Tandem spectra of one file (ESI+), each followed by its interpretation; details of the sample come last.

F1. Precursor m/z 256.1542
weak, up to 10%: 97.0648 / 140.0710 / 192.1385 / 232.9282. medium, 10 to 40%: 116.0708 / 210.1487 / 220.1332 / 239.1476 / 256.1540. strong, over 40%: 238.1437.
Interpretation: Ion C13H22NO4+, likely [M+H]+ of C13H21NO4; structure open. Retention 2.8 min.
Assigned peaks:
  97.0648: C6H9O+
  116.0708: C5H10NO2+
  140.0710: C7H10NO2+
  192.1385: C12H18NO+ (CH2O2 + H2O lost)
  210.1487: C12H20NO2+ (CH2O2 lost)
  220.1332: C13H18NO2+ (2 H2O lost)
  238.1437: C13H20NO3+ (H2O lost)
  256.1540: precursor

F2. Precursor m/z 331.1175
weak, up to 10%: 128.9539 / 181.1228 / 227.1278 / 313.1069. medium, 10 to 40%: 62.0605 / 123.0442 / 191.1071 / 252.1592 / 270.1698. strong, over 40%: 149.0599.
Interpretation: Composition C18H19O6+; not identified further. Retention 2.9 min.
Assigned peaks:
  123.0442: C7H7O2+
  149.0599: C9H9O2+
  191.1071: C12H15O2+
  313.1069: C18H17O5+ (H2O lost)

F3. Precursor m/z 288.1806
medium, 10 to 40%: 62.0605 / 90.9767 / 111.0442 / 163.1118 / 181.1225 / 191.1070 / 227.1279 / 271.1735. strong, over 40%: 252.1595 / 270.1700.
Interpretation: Ion C14H26NO5+, likely [M+H]+ of C14H25NO5; structure open. Retention 2.9 min.
Ranked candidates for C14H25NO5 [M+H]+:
  O=C(O)CCCCCCCC(=O)CCC(=O)NCCO 31%
  something else 69%
Assigned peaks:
  62.0605: C2H8NO+
  111.0442: C6H7O2+
  163.1118: C11H15O+
  181.1225: C11H17O2+
  191.1070: C12H15O2+ (C2H11NO3 lost)
  227.1279: C12H19O4+ (C2H7NO lost)
  252.1595: C14H22NO3+ (2 H2O lost)
  270.1700: C14H24NO4+ (H2O lost)

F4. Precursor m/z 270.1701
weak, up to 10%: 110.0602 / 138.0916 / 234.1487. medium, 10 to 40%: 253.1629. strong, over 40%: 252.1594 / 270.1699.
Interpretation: Level 3: related to the [M+H]+ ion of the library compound, CCCCCC(O)C=CCN1CCCC1C(=O)O, with +O -H2 (+13.9793 Da). So [M+H]+ of C14H23NO4. The formula is firmer than the structure. Co-elutes with F3, which gives this ion as a fragment: possibly formed in the source. Retention 2.9 min.
Assigned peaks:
  252.1594: C14H22NO3+ (H2O lost)
  270.1699: precursor

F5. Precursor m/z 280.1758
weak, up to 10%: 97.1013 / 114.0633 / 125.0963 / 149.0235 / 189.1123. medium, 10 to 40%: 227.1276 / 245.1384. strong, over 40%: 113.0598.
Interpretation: Ion C12H26NO6+, likely [M+NH4]+ of C12H22O6; structure open. Retention 3.0 min.
Assigned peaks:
  97.1013: C7H13+
  113.0598: C6H9O2+
  125.0963: C8H13O+
  189.1123: C9H17O4+ (C3H9NO2 lost)
  227.1276: C12H19O4+ (2 H2O + NH3 lost)
  245.1384: C12H21O5+ (H2O + NH3 lost)

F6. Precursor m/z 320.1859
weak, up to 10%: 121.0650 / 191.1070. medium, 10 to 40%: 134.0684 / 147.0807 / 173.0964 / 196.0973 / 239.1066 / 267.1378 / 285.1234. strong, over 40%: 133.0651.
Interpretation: Ion C18H26NO4+, likely [M+NH4]+ of C18H22O4; structure open. Retention 3.0 min.
Ranked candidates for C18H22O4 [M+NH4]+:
  Enterodiol, OCC(Cc1cccc(O)c1)C(CO)Cc1cccc(O)c1 30%
  1,6-bis(4-hydroxyphenyl)hexane-1,6-diol, Oc1ccc(C(O)CCCCC(O)c2ccc(O)cc2)cc1 4%
  something else 66%
Assigned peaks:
  121.0650: C8H9O+
  133.0651: C9H9O+
  147.0807: C10H11O+
  173.0964: C12H13O+
  191.1070: C12H15O2+
  196.0973: C10H14NO3+
  239.1066: C16H15O2+ (C2H11NO2 lost)
  267.1378: C18H19O2+ (2 H2O + NH3 lost)

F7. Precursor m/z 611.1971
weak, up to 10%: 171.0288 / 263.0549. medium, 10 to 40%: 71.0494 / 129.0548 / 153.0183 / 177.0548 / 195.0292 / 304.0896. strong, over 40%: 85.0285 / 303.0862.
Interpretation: C28H34O15, seen as [M+H]+. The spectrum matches Hesperidin, COc1ccc(C2CC(=O)c3c(O)cc(OC4OC(COC5OC(C)C(O)C(O)C5O)C(O)C(O)C4O)cc3O2)cc1O (MSI level 2). Could also be Neohesperidin (COc1ccc(C2CC(=O)c3c(O)cc(OC4OC(CO)C(O)C(O)C4OC4OC(C)C(O)C(O)C4O)cc3O2)cc1O). Belongs to Phenylpropanoids and polyketides / Flavonoids. Retention 3.0 min.
Assigned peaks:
  71.0494: C4H7O+
  85.0285: C4H5O2+
  129.0548: C6H9O3+
  153.0183: C7H5O4+
  171.0288: C7H7O5+
  177.0548: C10H9O3+
  195.0292: C9H7O5+
  263.0549: C13H11O6+
  303.0862: C16H15O6+

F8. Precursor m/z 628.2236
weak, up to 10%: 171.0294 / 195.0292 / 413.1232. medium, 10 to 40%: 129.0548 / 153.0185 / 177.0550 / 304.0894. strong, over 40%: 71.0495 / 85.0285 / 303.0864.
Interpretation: Level 3: C28H34O15 | [M+NH4]+ | Hesperidin or isomer | COc1ccc(C2CC(=O)c3c(O)cc(OC4OC(COC5OC(C)C(O)C(O)C5O)C(O)C(O)C4O)cc3O2)cc1O. (Phenylpropanoids and polyketides / Flavonoids). Retention 3.0 min.
Assigned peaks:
  71.0495: C4H7O+
  85.0285: C4H5O2+
  129.0548: C6H9O3+
  153.0185: C7H5O4+
  171.0294: C7H7O5+
  177.0550: C10H9O3+
  195.0292: C9H7O5+
  303.0864: C16H15O6+

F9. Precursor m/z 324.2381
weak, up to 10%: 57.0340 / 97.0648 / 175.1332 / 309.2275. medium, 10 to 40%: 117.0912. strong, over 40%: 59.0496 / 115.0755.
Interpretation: Ion C15H34NO6+, likely [M+NH4]+ of C15H30O6; structure open. Retention 3.1 min.
Assigned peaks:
  57.0340: C3H5O+
  59.0496: C3H7O+
  97.0648: C6H9O+
  115.0755: C6H11O2+
  117.0912: C6H13O2+
  175.1332: C9H19O3+

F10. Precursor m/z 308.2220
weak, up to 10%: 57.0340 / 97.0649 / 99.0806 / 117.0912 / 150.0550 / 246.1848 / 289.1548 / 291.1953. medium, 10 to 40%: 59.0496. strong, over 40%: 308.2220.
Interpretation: Ion formula probably C18H30NO3+. Retention 3.2 min.
Assigned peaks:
  57.0340: C3H5O+
  59.0496: C3H7O+
  97.0649: C6H9O+
  99.0806: C6H11O+
  117.0912: C6H13O2+
  150.0550: C8H8NO2+
  246.1848: C16H24NO+ (C2H6O2 lost)
  291.1953: C18H27O3+ (NH3 lost)
  308.2220: precursor

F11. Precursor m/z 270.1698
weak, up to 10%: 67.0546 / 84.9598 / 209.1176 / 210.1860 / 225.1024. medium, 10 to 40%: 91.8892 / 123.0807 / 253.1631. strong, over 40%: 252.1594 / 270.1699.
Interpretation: Composition C14H24NO4+; not identified further. Retention 3.3 min.
Assigned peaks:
  67.0546: C5H7+
  123.0807: C8H11O+
  209.1176: C12H17O3+ (C2H7NO lost)
  252.1594: C14H22NO3+ (H2O lost)
  270.1699: precursor

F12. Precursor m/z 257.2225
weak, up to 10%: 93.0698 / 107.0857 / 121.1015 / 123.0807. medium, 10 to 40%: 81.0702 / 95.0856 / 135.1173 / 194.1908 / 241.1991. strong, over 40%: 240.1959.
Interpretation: Ion C14H29N2O2+, likely [M+H]+ of C14H28N2O2; structure open. Likely class: Fatty Acyls. Retention 3.7 min.
Ranked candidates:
  tetradecanediamide, NC(=O)CCCCCCCCCCCCC(N)=O as [M+H]+ 44%
  13-cyanotridecanoic acid, N#CCCCCCCCCCCCCC(=O)O as [M+NH4]+ 7%
  something else 49%
Assigned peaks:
  81.0702: C6H9+
  93.0698: C7H9+
  95.0856: C7H11+
  107.0857: C8H11+
  121.1015: C9H13+
  123.0807: C8H11O+
  135.1173: C10H15+
  194.1908: C13H24N+ (CH5NO2 lost)
  240.1959: C14H26NO2+ (NH3 lost)

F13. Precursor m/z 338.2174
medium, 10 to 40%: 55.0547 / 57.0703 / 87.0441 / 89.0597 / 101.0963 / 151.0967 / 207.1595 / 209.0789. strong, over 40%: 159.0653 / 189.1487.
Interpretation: Ion C15H32NO7+, likely [M+NH4]+ of C15H28O7; structure open. Retention 3.7 min.
Ranked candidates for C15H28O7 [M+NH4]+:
  CCCCOCCOCCOCCOC(=O)CCCC(=O)O (in silico) 7%
  CCCCOCCOCCOCCOC(=O)C(C)OC(C)=O (in silico) 4%
  something else 89%
Assigned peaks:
  55.0547: C4H7+
  57.0703: C4H9+
  87.0441: C4H7O2+
  89.0597: C4H9O2+
  101.0963: C6H13O+
  151.0967: C6H15O4+
  159.0653: C7H11O4+
  189.1487: C10H21O3+
  207.1595: C10H23O4+

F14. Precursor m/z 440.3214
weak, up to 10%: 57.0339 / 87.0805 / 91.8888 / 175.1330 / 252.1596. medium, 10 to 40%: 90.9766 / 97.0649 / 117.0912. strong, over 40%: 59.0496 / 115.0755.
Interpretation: Ion C21H46NO8+, likely [M+NH4]+ of C21H42O8; structure open. Likely class: Organooxygen compounds. Retention 3.8 min.
Ranked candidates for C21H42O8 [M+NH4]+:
  CC(O)COC(C)COC(C)COC(C)COC(C)COC(C)COCC1CO1 (in silico) 10%
  CC(=O)COC(C)COC(C)COC(C)COC(C)COC(C)COC(C)CO (in silico) 3%
  something else 87%
Assigned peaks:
  57.0339: C3H5O+
  59.0496: C3H7O+
  87.0805: C5H11O+
  97.0649: C6H9O+
  115.0755: C6H11O2+
  117.0912: C6H13O2+
  175.1330: C9H19O3+

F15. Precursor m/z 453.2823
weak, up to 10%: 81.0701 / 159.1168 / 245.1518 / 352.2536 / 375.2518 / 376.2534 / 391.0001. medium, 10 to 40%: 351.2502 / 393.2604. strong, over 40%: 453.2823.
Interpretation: Ion C23H42NaO7+, likely [M+Na]+ of C23H42O7; structure open. Retention 4.0 min.
Assigned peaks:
  81.0701: C6H9+
  159.1168: C12H15+
  245.1518: C14H22NaO2+
  351.2502: C19H36NaO4+
  375.2518: C21H36NaO4+ (C2H6O3 lost)
  393.2604: C21H38NaO5+ (C2H4O2 lost)
  453.2823: precursor

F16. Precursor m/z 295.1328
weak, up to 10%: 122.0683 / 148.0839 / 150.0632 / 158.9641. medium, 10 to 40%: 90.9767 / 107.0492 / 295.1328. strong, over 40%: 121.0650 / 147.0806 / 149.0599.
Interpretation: Composition C19H19O3+; not identified further. Retention 4.2 min.
Assigned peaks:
  107.0492: C7H7O+
  121.0650: C8H9O+
  147.0806: C10H11O+
  149.0599: C9H9O2+
  295.1328: precursor

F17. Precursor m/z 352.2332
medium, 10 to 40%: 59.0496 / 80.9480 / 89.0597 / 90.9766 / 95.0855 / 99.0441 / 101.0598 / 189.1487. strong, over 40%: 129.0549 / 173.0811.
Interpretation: Ion C16H34NO7+, likely [M+NH4]+ of C16H30O7; structure open. Retention 4.4 min.
Ranked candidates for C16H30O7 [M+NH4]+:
  CCCCOCCOCCOCCOC(=O)CCCC(=O)OC (in silico) 18%
  something else 82%
Assigned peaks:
  59.0496: C3H7O+
  89.0597: C4H9O2+
  95.0855: C7H11+
  99.0441: C5H7O2+
  101.0598: C5H9O2+
  129.0549: C6H9O3+
  173.0811: C8H13O4+
  189.1487: C10H21O3+

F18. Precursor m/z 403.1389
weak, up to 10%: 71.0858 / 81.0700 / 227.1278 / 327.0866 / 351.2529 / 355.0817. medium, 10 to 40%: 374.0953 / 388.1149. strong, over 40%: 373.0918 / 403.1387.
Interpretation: Ion C21H23O8+, likely [M+H]+ of C21H22O8; structure open. Retention 4.4 min.
Ranked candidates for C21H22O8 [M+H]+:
  COc1ccc(OC)c(-c2cc(=O)c3c(OC)c(OC)c(OC)c(OC)c3o2)c1 19%
  Nobiletin, COc1ccc(-c2cc(=O)c3c(OC)c(OC)c(OC)c(OC)c3o2)cc1OC 10%
  3-Methoxytangeretin, COc1ccc(-c2oc3c(OC)c(OC)c(OC)c(OC)c3c(=O)c2OC)cc1 8%
  Hexamethylquercetagetin, COc1ccc(-c2oc3cc(OC)c(OC)c(OC)c3c(=O)c2OC)cc1OC 8%
  2-(2,6-dimethoxyphenyl)-5,6,7,8-tetramethoxychromen-4-one, COc1cccc(OC)c1-c1cc(=O)c2c(OC)c(OC)c(OC)c(OC)c2o1 4%
  something else 51%
Assigned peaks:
  71.0858: C5H11+
  81.0700: C6H9+
  327.0866: C18H15O6+ (C3H8O2 lost)
  355.0817: C19H15O7+ (C2H8O lost)
  373.0918: C19H17O8+ (C2H6 lost)
  388.1149: C20H20O8+•
  403.1387: precursor

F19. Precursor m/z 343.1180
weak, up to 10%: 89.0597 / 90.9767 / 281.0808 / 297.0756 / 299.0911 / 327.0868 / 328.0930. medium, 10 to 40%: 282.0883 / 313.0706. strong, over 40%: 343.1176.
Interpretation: Ion C19H19O6+, likely [M+H]+ of C19H18O6; structure open. Likely class: Flavonoids. Retention 4.4 min.
Ranked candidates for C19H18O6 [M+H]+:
  Scutellarein tetramethyl ether, COc1ccc(-c2cc(=O)c3c(OC)c(OC)c(OC)cc3o2)cc1 25%
  zapotin, COc1cccc(OC)c1-c1cc(=O)c2c(OC)c(OC)ccc2o1 10%
  7,3',4',5'-tetramethoxyflavone, COc1ccc2c(=O)cc(-c3cc(OC)c(OC)c(OC)c3)oc2c1 4%
  7-hydroxy-5-methyl-2-(3,4,5-trimethoxyphenyl)chromen-4-one, COc1cc(-c2cc(=O)c3c(C)cc(O)cc3o2)cc(OC)c1OC 3%
  something else 58%
Assigned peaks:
  89.0597: C4H9O2+
  281.0808: C17H13O4+ (C2H6O2 lost)
  282.0883: C17H14O4+•
  297.0756: C17H13O5+ (C2H6O lost)
  299.0911: C17H15O5+ (C2H4O lost)
  313.0706: C17H13O6+ (C2H6 lost)
  327.0868: C18H15O6+ (CH4 lost)
  343.1176: precursor

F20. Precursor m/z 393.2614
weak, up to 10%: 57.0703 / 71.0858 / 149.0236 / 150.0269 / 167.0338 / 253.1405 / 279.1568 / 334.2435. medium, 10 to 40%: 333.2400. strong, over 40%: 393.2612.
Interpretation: Ion C21H38NaO5+, likely [M+Na]+ of C21H38O5; structure open. Retention 4.4 min.
Ranked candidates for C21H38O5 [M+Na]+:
  1,4r-diacetoxy-2r-hydroxy-n-heptadeca-16-ene, C=CCCCCCCCCCCCC(CC(O)COC(C)=O)OC(C)=O 5%
  [(2R,4R)-2-acetyloxy-1-hydroxyheptadec-16-en-4-yl] acetate, C=CCCCCCCCCCCCC(CC(CO)OC(C)=O)OC(C)=O 3%
  something else 92%
Assigned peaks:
  57.0703: C4H9+
  71.0858: C5H11+
  253.1405: C12H22NaO4+
  279.1568: C14H24NaO4+
  333.2400: C19H34NaO3+ (C2H4O2 lost)
  393.2612: precursor

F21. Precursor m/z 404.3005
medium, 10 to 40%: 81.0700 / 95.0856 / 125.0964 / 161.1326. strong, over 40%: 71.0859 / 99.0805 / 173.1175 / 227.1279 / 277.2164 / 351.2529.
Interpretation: Ion C21H42NO6+, likely [M+NH4]+ of C21H38O6; structure open. Retention 4.4 min.
Assigned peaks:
  71.0859: C5H11+
  81.0700: C6H9+
  95.0856: C7H11+
  99.0805: C6H11O+
  125.0964: C8H13O+
  161.1326: C12H17+
  173.1175: C9H17O3+
  277.2164: C18H29O2+
  351.2529: C21H35O4+ (2 H2O + NH3 lost)

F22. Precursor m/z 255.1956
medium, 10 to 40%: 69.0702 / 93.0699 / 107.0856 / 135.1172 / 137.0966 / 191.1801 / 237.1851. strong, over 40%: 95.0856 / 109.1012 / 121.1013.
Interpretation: Composition C15H27O3+; not identified further. Retention 4.6 min.
Assigned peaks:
  69.0702: C5H9+
  93.0699: C7H9+
  95.0856: C7H11+
  107.0856: C8H11+
  109.1012: C8H13+
  121.1013: C9H13+
  135.1172: C10H15+
  137.0966: C9H13O+
  191.1801: C14H23+ (CH2O2 + H2O lost)
  237.1851: C15H25O2+ (H2O lost)

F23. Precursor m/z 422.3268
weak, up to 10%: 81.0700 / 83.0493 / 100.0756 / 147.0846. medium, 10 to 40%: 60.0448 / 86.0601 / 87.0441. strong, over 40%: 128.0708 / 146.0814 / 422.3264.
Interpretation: Ion formula probably C25H44NO4+. Retention 4.6 min.
Assigned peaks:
  60.0448: C2H6NO+
  81.0700: C6H9+
  83.0493: C5H7O+
  86.0601: C4H8NO+
  87.0441: C4H7O2+
  100.0756: C5H10NO+
  128.0708: C6H10NO2+
  146.0814: C6H12NO3+
  422.3264: precursor

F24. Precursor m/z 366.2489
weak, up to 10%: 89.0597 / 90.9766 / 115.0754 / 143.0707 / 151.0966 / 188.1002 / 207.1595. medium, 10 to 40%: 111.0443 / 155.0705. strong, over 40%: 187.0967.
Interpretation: Ion C17H36NO7+, likely [M+NH4]+ of C17H32O7; structure open. Retention 4.6 min.
Ranked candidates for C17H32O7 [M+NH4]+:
  CCCCOCCOCCOCCOC(=O)CCCCC(=O)OC (in silico) 15%
  something else 85%
Assigned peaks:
  89.0597: C4H9O2+
  111.0443: C6H7O2+
  115.0754: C6H11O2+
  143.0707: C7H11O3+
  151.0966: C6H15O4+
  155.0705: C8H11O3+
  187.0967: C9H15O4+
  207.1595: C10H23O4+

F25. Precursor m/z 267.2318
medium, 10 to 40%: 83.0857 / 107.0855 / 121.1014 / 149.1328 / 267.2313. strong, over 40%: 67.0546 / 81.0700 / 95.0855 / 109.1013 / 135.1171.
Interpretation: Composition C17H31O2+; not identified further. Retention 4.7 min.
Assigned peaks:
  67.0546: C5H7+
  81.0700: C6H9+
  83.0857: C6H11+
  95.0855: C7H11+
  107.0855: C8H11+
  109.1013: C8H13+
  121.1014: C9H13+
  135.1171: C10H15+
  149.1328: C11H17+
  267.2313: precursor

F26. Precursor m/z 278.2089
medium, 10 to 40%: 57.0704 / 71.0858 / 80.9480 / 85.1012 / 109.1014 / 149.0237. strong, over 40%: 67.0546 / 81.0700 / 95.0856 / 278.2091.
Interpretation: Composition C15H29NNaO2+; not identified further. Another ion of the same compound would help confirm this. Retention 4.8 min.
Assigned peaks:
  57.0704: C4H9+
  67.0546: C5H7+
  71.0858: C5H11+
  81.0700: C6H9+
  85.1012: C6H13+
  95.0856: C7H11+
  109.1014: C8H13+
  278.2091: precursor

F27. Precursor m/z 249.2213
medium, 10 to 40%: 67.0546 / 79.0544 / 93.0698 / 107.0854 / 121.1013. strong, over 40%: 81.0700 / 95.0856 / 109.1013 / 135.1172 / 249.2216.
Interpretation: Composition C17H29O+; not identified further. Retention 4.8 min.
Assigned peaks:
  67.0546: C5H7+
  79.0544: C6H7+
  81.0700: C6H9+
  93.0698: C7H9+
  95.0856: C7H11+
  107.0854: C8H11+
  109.1013: C8H13+
  121.1013: C9H13+
  135.1172: C10H15+
  249.2216: precursor

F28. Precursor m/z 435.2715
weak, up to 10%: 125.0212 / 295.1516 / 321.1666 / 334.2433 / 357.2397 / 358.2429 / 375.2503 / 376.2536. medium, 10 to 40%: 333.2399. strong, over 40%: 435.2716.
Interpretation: Ion C23H40NaO6+, likely [M+Na]+ of C23H40O6; structure open. Retention 5.0 min.
Assigned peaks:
  125.0212: C4H6NaO3+
  295.1516: C14H24NaO5+
  321.1666: C16H26NaO5+
  333.2399: C19H34NaO3+
  357.2397: C21H34NaO3+ (C2H6O3 lost)
  375.2503: C21H36NaO4+ (C2H4O2 lost)
  435.2716: precursor

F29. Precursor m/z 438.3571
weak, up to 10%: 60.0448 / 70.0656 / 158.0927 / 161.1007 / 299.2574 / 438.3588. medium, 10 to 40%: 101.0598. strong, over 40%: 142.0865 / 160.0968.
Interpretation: Ion C26H48NO4+, likely [M+H]+ of C26H47NO4; structure open. Retention 5.0 min.
Assigned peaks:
  60.0448: C2H6NO+
  70.0656: C4H8N+
  101.0598: C5H9O2+
  142.0865: C7H12NO2+
  160.0968: C7H14NO3+
  299.2574: C18H35O3+
  438.3588: precursor

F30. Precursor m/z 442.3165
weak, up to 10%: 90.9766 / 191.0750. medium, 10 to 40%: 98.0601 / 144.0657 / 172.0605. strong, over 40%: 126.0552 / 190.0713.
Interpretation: Composition C24H44NO6+; not identified further. Retention 5.2 min.
Assigned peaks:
  98.0601: C5H8NO+
  126.0552: C6H8NO2+
  144.0657: C6H10NO3+
  172.0605: C7H10NO4+
  190.0713: C7H12NO5+

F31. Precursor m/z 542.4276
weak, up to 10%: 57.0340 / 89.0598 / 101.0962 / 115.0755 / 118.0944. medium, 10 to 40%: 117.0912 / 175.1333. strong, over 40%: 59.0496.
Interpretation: Ion C27H60NO9+, likely [M+NH4]+ of C27H56O9; structure open. Likely class: Organooxygen compounds. Retention 5.2 min.
Ranked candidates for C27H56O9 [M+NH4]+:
  CCCOC(C)COC(C)COC(C)COC(C)COC(C)COC(C)COC(C)COC(C)CO 21%
  CC(O)COC(C)COC(C)COC(C)COC(C)COC(C)COC(C)COC(C)COC(C)C (in silico) 15%
  something else 64%
Assigned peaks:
  57.0340: C3H5O+
  59.0496: C3H7O+
  89.0598: C4H9O2+
  101.0962: C6H13O+
  115.0755: C6H11O2+
  117.0912: C6H13O2+
  175.1333: C9H19O3+

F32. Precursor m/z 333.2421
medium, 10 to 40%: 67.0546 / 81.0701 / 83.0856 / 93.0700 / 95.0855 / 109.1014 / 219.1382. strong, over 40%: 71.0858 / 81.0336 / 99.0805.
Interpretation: Composition C21H33O3+; not identified further. Retention 5.3 min.
Assigned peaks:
  67.0546: C5H7+
  71.0858: C5H11+
  81.0336: C5H5O+
  81.0701: C6H9+
  83.0856: C6H11+
  93.0700: C7H9+
  95.0855: C7H11+
  99.0805: C6H11O+
  109.1014: C8H13+
  219.1382: C14H19O2+

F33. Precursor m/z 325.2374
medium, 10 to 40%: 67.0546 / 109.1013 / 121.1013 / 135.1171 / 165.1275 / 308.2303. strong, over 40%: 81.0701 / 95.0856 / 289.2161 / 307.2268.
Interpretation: Level 3: related to the [M+H-H2O]+ ion of 8-hydroxy-8-(3-octyloxiran-2-yl)octanoic acid, CCCCCCCCC1OC1C(O)CCCCCCC(=O)O, with +CO (+27.9949 Da). Ion formula C19H33O4+. The link is tentative. Retention 5.3 min.
Assigned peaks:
  67.0546: C5H7+
  81.0701: C6H9+
  95.0856: C7H11+
  109.1013: C8H13+
  121.1013: C9H13+
  135.1171: C10H15+
  165.1275: C11H17O+
  289.2161: C19H29O2+ (2 H2O lost)
  307.2268: C19H31O3+ (H2O lost)

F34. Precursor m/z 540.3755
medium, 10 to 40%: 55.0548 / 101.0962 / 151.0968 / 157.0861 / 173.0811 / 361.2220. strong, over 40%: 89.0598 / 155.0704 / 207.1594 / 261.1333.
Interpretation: Ion C26H54NO10+, likely [M+NH4]+ of C26H50O10; structure open. Retention 5.4 min.
Ranked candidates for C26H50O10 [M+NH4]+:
  bis[2-[2-(2-butoxyethoxy)ethoxy]ethyl] hexanedioate, CCCCOCCOCCOCCOC(=O)CCCCC(=O)OCCOCCOCCOCCCC 47%
  something else 53%
Assigned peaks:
  55.0548: C4H7+
  89.0598: C4H9O2+
  101.0962: C6H13O+
  151.0968: C6H15O4+
  155.0704: C8H11O3+
  157.0861: C8H13O3+
  173.0811: C8H13O4+
  207.1594: C10H23O4+
  261.1333: C12H21O6+

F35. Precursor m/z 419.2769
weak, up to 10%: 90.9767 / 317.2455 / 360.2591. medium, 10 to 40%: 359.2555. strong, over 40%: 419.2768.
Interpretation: Ion C23H40NaO5+, likely [M+Na]+ of C23H40O5; structure open. Retention 5.4 min.
Ranked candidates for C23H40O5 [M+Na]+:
  CCCCCC=CCC=CCCCCCCCC(=O)C(O)C(O)COC(C)=O 4%
  C=CCCCCCCCC(OC(C)=O)C1CC(OC(C)=O)C(CCCCC)O1 3%
  CC(=O)OCC(O)CC(=O)CCCCCCCC=CCC=CCCCCCO (in silico) 3%
  something else 90%
Assigned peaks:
  317.2455: C19H34NaO2+
  359.2555: C21H36NaO3+ (C2H4O2 lost)
  419.2768: precursor

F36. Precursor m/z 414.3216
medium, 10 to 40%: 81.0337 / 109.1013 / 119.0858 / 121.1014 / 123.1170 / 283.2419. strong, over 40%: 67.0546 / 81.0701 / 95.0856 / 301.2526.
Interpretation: Level 3: related to the [M+NH4]+ ion of Limaprost, CCCCC(C)CC(O)C=CC1C(O)CC(=O)C1CCCCC=CC(=O)O, with +CH4 (+16.0313 Da). Likely C23H40O5, observed as [M+NH4]+. The scaffold is a hypothesis. Retention 5.5 min.
Assigned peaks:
  67.0546: C5H7+
  81.0701: C6H9+
  95.0856: C7H11+
  109.1013: C8H13+
  119.0858: C9H11+
  121.1014: C9H13+
  123.1170: C9H15+

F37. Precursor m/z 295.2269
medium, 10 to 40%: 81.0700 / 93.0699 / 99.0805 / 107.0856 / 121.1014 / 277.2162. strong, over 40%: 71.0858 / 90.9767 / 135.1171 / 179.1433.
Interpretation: Lipid FA 18:3;O (C18H30O3, [M+H]+), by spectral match. Compound class: fatty acid. Retention 5.5 min.
Assigned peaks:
  71.0858: C5H11+
  81.0700: C6H9+
  93.0699: C7H9+
  99.0805: C6H11O+
  107.0856: C8H11+
  121.1014: C9H13+
  135.1171: C10H15+
  179.1433: C12H19O+
  277.2162: C18H29O2+ (H2O lost)

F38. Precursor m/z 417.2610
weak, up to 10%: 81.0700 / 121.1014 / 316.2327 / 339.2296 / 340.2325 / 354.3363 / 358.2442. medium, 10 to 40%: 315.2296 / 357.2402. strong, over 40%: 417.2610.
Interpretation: Ion C23H38NaO5+, likely [M+Na]+ of C23H38O5; structure open. Retention 5.6 min.
Assigned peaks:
  81.0700: C6H9+
  121.1014: C9H13+
  315.2296: C19H32NaO2+
  339.2296: C21H32NaO2+ (C2H6O3 lost)
  357.2402: C21H34NaO3+ (C2H4O2 lost)
  417.2610: precursor
